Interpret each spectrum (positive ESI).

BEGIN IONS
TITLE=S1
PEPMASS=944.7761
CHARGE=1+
203.1773 10
263.2368 6
269.2241 14 C20H29+
287.2368 13 C20H31O+
293.2257 9
311.2389 16 C22H31O+
337.2740 36 C21H37O3+
339.2896 9
361.2766 6
597.4883 16 C39H65O4+
599.5050 287 C39H67O4+
601.5226 12 C39H69O4+
621.4864 23 C41H65O4+
623.5050 197 C41H67O4+
625.5207 54 C41H69O4+
645.4902 27 C43H65O4+
647.5051 130 C43H67O4+
649.5217 25 C43H69O4+
909.7411 12
927.7488 133 C61H99O6+ loss of NH3
941.7576 14
944.7734 999 C61H102NO6+ precursor
END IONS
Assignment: triacylglycerol; TG 58:10; C61H98O6; [M+NH4]+. tR 599 s.

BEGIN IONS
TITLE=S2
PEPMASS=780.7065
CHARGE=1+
59.0621 16
184.0725 13
222.0508 7
463.3013 8
475.3325 29
481.4229 24 C30H57O4+
493.3300 7
495.4460 16
507.4417 76 C32H59O4+
509.4569 134 C32H61O4+
521.4552 74 C33H61O4+
523.4738 34 C33H63O4+
535.4703 91 C34H63O4+
537.4855 32 C34H65O4+
549.4874 24 C35H65O4+
563.4960 21
575.4918 9
575.5184 11 C34H71O6+
597.4863 47
639.5612 7
721.4774 50
727.6251 11
733.5924 8
744.4547 33
745.6263 184
762.6251 9
763.6434 39
780.7016 999 C48H94NO6+ precursor
END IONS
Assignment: Level 3: TG 45:1 | C48H90O6 | [M+NH4]+. Only the total of carbons and double bonds is known. tR 600 s.

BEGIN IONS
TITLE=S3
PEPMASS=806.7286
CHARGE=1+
184.0719 112
311.2633 9
313.2746 10 C19H37O3+
413.2649 12
414.2755 13
507.4353 39
509.4598 56 C32H61O4+
521.4403 13
521.4608 22
533.4585 81 C34H61O4+
535.4732 217 C34H63O4+
547.4756 111 C35H63O4+
549.4874 58 C35H65O4+
551.4944 26
561.4916 55 C36H65O4+
563.5047 36 C36H67O4+
575.5157 33
577.5030 8
589.5117 11
623.5090 14
743.4608 10
747.4743 13
747.5103 10
771.6538 21
789.7182 17
804.0012 15
804.0573 10
806.7258 999 C50H96NO6+ precursor
END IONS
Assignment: [M+NH4]+ of TG 47:2, C50H92O6 (rule-based lipid annotation). tR 603 s.

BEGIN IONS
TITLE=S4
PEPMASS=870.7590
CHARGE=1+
237.2204 11
243.2103 8
245.2260 9
261.2209 35 C18H29O+
263.2364 25 C18H31O+
265.2521 6
311.2568 17
317.2464 11
319.2632 7
337.2730 18
339.2915 10
525.4708 10
547.4719 38 C35H63O4+
571.4735 245 C37H63O4+
573.4878 538 C37H65O4+
575.5043 310 C37H67O4+
597.4888 121 C39H65O4+
599.5038 524 C39H67O4+
601.5195 56 C39H69O4+
617.5159 6
625.5208 8
835.7234 60 C55H95O5+ loss of H2O + NH3
853.7323 415 C55H97O6+ loss of NH3
867.9698 29
870.7573 999 C55H100NO6+ precursor
END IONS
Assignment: Lipid: TG 52:5 (C55H96O6, [M+NH4]+). Sum composition; the individual chains are not resolved. tR 603 s.

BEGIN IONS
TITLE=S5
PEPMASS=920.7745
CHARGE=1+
201.1623 14 C15H21+
203.1785 9
263.2365 8
265.2518 5
267.2111 17 C20H27+
269.2248 13
285.2210 28 C20H29O+
287.2367 18 C20H31O+
311.2493 8
337.2739 41 C21H37O3+
339.2886 33 C21H39O3+
547.4675 10
573.4894 54 C37H65O4+
575.5043 68 C37H67O4+
597.4856 22 C39H65O4+
599.5049 243 C39H67O4+
601.5197 353 C39H69O4+
603.5344 7
621.4896 148 C41H65O4+
623.5048 193 C41H67O4+
625.5204 45 C41H69O4+
647.5048 10
649.5205 36 C43H69O4+
885.7325 21 C59H97O5+ loss of H2O + NH3
903.7476 212 C59H99O6+ loss of NH3
917.8287 25
920.7733 999 C59H102NO6+ precursor
END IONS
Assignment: Lipid: TG 56:8 (C59H98O6, [M+NH4]+). Only the total of carbons and double bonds is known. tR 604 s.

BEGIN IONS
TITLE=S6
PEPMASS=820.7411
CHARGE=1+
237.2208 22
239.2358 10
311.2585 10
313.2746 10
521.4576 339 C33H61O4+
523.4740 159 C33H63O4+
547.4735 745 C35H63O4+
549.4888 952 C35H65O4+
575.5056 429 C37H67O4+
577.5218 120 C37H69O4+
603.5340 29
803.7147 67 C51H95O6+ loss of NH3
818.1241 24
820.7411 999 C51H98NO6+ precursor
END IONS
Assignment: triacylglycerol; TG 48:2; C51H94O6; [M+NH4]+. tR 610 s.

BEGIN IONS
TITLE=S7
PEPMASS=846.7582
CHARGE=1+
237.2212 34
263.2375 23
265.2520 23
311.2570 28
339.2897 16
547.4731 699 C35H63O4+
549.4898 432 C35H65O4+
573.4894 478 C37H65O4+
575.5038 999 C37H67O4+
577.5166 18
601.5212 148 C39H69O4+
603.5364 45 C39H71O4+
811.7157 29
829.7319 203 C53H97O6+ loss of NH3
844.0551 41
846.7566 993 C53H100NO6+ precursor
END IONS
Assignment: Level 3: TG 50:3 | C53H96O6 | [M+NH4]+. Only the total of carbons and double bonds is known. tR 610 s.

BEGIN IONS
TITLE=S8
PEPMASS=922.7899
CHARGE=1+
201.1625 9
203.1785 27 C15H23+
263.2370 11
265.2516 11
269.2263 35 C20H29+
285.2203 10
287.2375 54 C20H31O+
295.2425 9
311.2547 7
313.2566 29
337.2751 45 C21H37O3+
339.2901 55 C21H39O3+
549.4801 23
573.4893 16
575.5046 175 C37H67O4+
577.5096 9
599.5054 77 C39H67O4+
601.5200 499 C39H69O4+
603.5358 103 C39H71O4+
623.5056 274 C41H67O4+
625.5203 259 C41H69O4+
627.5361 23 C41H71O4+
649.5216 115 C43H69O4+
651.5367 77 C43H71O4+
887.7536 40 C59H99O5+ loss of H2O + NH3
905.7650 360 C59H101O6+ loss of NH3
919.8448 31
922.7892 999 C59H104NO6+ precursor
END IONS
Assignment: [M+NH4]+ of TG 56:7, C59H100O6 (rule-based lipid annotation). tR 613 s.

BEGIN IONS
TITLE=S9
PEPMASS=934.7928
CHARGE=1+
264.2679 54 C18H34N+
311.2378 9
339.2915 7
589.5186 184 C38H69O4+
606.6195 9
612.6111 99 C42H78NO+
613.5200 24
625.5271 18
630.6170 10
635.5058 26 C42H67O4+
637.5205 9
647.5091 13
649.5219 30 C43H69O4+
827.6548 6
852.7175 31 C58H94NO3+ loss of C2H10O3
899.7516 8
916.8536 605
917.7670 44
934.7968 999
END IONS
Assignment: triacylglycerol; TG 57:8; C60H100O6; [M+NH4]+. Only the total of carbons and double bonds is known. tR 616 s.

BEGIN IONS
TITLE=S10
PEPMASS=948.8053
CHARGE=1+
203.1794 6
265.2541 7
269.2269 8 C20H29+
287.2374 11 C20H31O+
311.2359 15 C22H31O+
313.2574 16
321.2580 7
337.2722 14 C21H37O3+
339.2865 36 C21H39O3+
575.5052 137
599.5068 7
601.5210 173 C39H69O4+
603.5376 157 C39H71O4+
621.4892 7
623.5059 24 C41H67O4+
625.5213 73 C41H69O4+
627.5364 139 C41H71O4+
629.5533 46 C41H73O4+
649.5209 151 C43H69O4+
651.5386 88 C43H71O4+
653.5519 5
675.5380 59 C45H71O4+
677.5542 31 C45H73O4+
913.7731 15
930.8718 7
931.7818 194 C61H103O6+ loss of NH3
945.7745 17
948.8057 999 C61H106NO6+ precursor
END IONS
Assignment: Ion formula C61H106NO6+; adduct and structure open. Class: Glycerolipids. tR 618 s.

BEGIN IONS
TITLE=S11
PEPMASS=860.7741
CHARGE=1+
263.2373 11
265.2560 5
339.2897 5
547.4738 9
549.4856 9
561.4892 309 C36H65O4+
563.5040 303 C36H67O4+
573.4865 32 C37H65O4+
575.5042 321 C37H67O4+
577.5131 35 C37H69O4+
587.5052 224 C38H67O4+
589.5199 205 C38H69O4+
601.5197 177 C39H69O4+
603.5312 30 C39H71O4+
615.5318 5
825.7361 10
843.7463 88 C54H99O6+ loss of NH3
858.0338 10
860.7717 999 C54H102NO6+ precursor
END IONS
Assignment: [M+NH4]+ of TG 51:3, C54H98O6 (rule-based lipid annotation). Sum composition; the individual chains are not resolved. tR 620 s.

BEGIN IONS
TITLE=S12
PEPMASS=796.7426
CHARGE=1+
239.2337 7
495.4408 57 C31H59O4+
523.4708 647 C33H63O4+
537.4916 27 C34H65O4+
551.5063 336 C35H67O4+
579.5154 7
579.5479 12
763.5341 7
794.2332 7
796.7410 999 C49H98NO6+ precursor
END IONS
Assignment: [M+NH4]+ of TG 46:0, C49H94O6 (rule-based lipid annotation). Sum composition; the individual chains are not resolved. tR 623 s.

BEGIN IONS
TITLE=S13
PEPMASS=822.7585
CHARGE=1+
239.2372 18
313.2751 10
523.4743 381 C33H63O4+
547.7434 11
549.4891 999 C35H65O4+
551.5058 526 C35H67O4+
577.5214 440 C37H69O4+
805.7319 26
820.1337 16
822.7583 922 C51H100NO6+ precursor
END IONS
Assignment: Level 3: TG 48:1 | C51H96O6 | [M+NH4]+. tR 623 s.

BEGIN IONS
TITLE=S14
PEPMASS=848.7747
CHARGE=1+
135.1164 13
219.2111 11
237.2209 41 C16H29O+
239.2365 33
247.2412 16
265.2525 55 C18H33O+
311.2576 14
313.2748 32
339.2894 28
547.4763 11
547.7426 16
549.4874 990 C35H65O4+
551.5074 117 C35H67O4+
573.6719 25
575.5031 999 C37H67O4+
577.5182 972 C37H69O4+
603.5356 366 C39H71O4+
813.7355 19
831.7488 190 C53H99O6+ loss of NH3
846.0684 64
848.7729 910 C53H102NO6+ precursor
END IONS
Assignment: Level 3: TG 50:2 | C53H98O6 | [M+NH4]+. Sum composition; the individual chains are not resolved. tR 623 s.

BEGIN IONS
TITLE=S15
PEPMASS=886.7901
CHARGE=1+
263.2401 5
264.2690 55 C18H34N+
275.2406 5
339.2904 8
549.4905 10
563.5050 43 C36H67O4+
565.5291 5
573.4841 14
575.5037 41 C37H67O4+
577.5205 40 C37H69O4+
586.5944 23 C40H76NO+
587.5037 121 C38H67O4+
589.5211 132 C38H69O4+
591.5369 29 C38H71O4+
599.5063 43 C39H67O4+
601.5181 111 C39H69O4+
603.5419 17
612.6121 51 C42H78NO+
613.5210 54 C40H69O4+
615.5403 30
627.5336 15
851.7609 9
868.8520 498
869.7631 81 C56H101O6+ loss of NH3
879.7416 20
883.9803 6
886.7946 999 C56H104NO6+ precursor
END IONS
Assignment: Lipid: TG 53:4 (C56H100O6, [M+NH4]+). tR 626 s.

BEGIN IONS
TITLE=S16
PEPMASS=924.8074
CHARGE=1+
189.1631 10
201.1636 9
203.1800 40 C15H23+
265.2542 28 C18H33O+
269.2283 55 C20H29+
271.2439 10
287.2388 92 C20H31O+
289.2543 13
295.2427 11
313.2588 38
337.2751 13
339.2914 124
551.4846 17
575.5049 30 C37H67O4+
577.5222 187
599.5098 10
601.5231 207 C39H69O4+
603.5377 624 C39H71O4+
623.5093 24
625.5222 470 C41H69O4+
627.5395 81 C41H71O4+
643.5349 10
651.5395 169 C43H71O4+
653.5550 10
889.7707 43 C59H101O5+ loss of H2O + NH3
907.7819 397 C59H103O6+ loss of NH3
921.8564 34
924.8058 999 C59H106NO6+ precursor
END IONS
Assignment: Ion formula C59H106NO6+; adduct and structure open. Class: Glycerolipids. tR 627 s.

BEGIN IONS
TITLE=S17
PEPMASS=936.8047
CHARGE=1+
264.2695 18 C18H34N+
311.2367 10 C22H31O+
589.5219 42 C38H69O4+
591.5385 187 C38H71O4+
613.5250 9
614.6329 24
615.5403 12
617.5442 7
623.4984 5
623.5240 9 C38H71O6+
627.5344 12 C41H71O4+
637.5209 36 C42H69O4+
649.5209 38 C43H69O4+
663.5370 10 C44H71O4+
853.7266 8 C55H97O6+ loss of C5H9N
854.7286 101 C54H96NO6+ loss of C6H10
901.7701 7
918.8689 159
919.7802 51 C60H103O6+ loss of NH3
929.7605 9
936.8065 999 C60H106NO6+ precursor
END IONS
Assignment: Ion formula C60H106NO6+; adduct and structure open. tR 627 s.

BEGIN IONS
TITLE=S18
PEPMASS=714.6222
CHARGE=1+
135.1165 68 C10H15+
147.1165 88 C11H15+
149.1320 48 C11H17+
161.1318 104 C12H17+
165.1633 26
175.1477 68 C13H19+
179.1788 32
189.1635 54 C14H21+
203.1793 57 C15H23+
205.1952 30
215.1795 54 C16H23+
217.1945 35
219.2107 47 C16H27+
229.1953 45 C17H25+
233.2266 72 C17H29+
243.2110 108 C18H27+
247.2425 49 C18H31+
257.2269 70 C19H29+
259.2423 72 C19H31+
273.2584 48 C20H33+
287.2739 78 C21H35+
368.1844 44
369.3522 999 C27H45+
370.1570 48
370.7594 54
370.9025 52
697.5967 112 C49H77O2+ loss of NH3
714.6216 186 C49H80NO2+ precursor
END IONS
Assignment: cholesteryl ester; CE 22:6; C49H76O2; [M+NH4]+. tR 630 s.

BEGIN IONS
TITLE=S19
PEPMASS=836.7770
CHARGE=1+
523.4772 6
535.4739 8
537.4889 210 C34H65O4+
549.4898 47 C35H65O4+
551.5054 91 C35H67O4+
563.5056 440 C36H67O4+
565.5229 39 C36H69O4+
577.5210 235 C37H69O4+
591.5328 16
819.7405 5
836.7762 999 C52H102NO6+ precursor
END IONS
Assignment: triacylglycerol; TG 49:1; C52H98O6; [M+NH4]+. tR 630 s.

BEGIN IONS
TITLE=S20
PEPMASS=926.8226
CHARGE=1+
265.2527 14
271.2416 15
289.2527 32 C20H33O+
297.2578 10
313.2736 11
315.2679 28 C22H35O+
339.2896 45 C21H39O3+
345.2792 7
371.2952 6
553.4998 8
575.5042 47 C37H67O4+
577.5203 211 C37H69O4+
579.5231 7
599.5038 40 C39H67O4+
601.5210 108 C39H69O4+
603.5357 354 C39H71O4+
605.5508 8
625.5229 30 C41H69O4+
627.5358 430 C41H71O4+
629.5519 116 C41H73O4+
631.5673 26 C41H75O4+
645.5463 8
653.5521 191 C43H73O4+
655.5649 22 C43H75O4+
891.7830 61 C59H103O5+ loss of H2O + NH3
909.7948 330 C59H105O6+ loss of NH3
923.8585 28
926.8192 999 C59H108NO6+ precursor
END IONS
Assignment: Lipid: TG 56:5 (C59H104O6, [M+NH4]+). tR 635 s.

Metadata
Sample origin: Mus musculus
Sample metadata: treatment: high-fat diet plus streptozotocin, diet reversed to control; time: 24 weeks of age; material: plasma; strain: C57BL/6
Dataset: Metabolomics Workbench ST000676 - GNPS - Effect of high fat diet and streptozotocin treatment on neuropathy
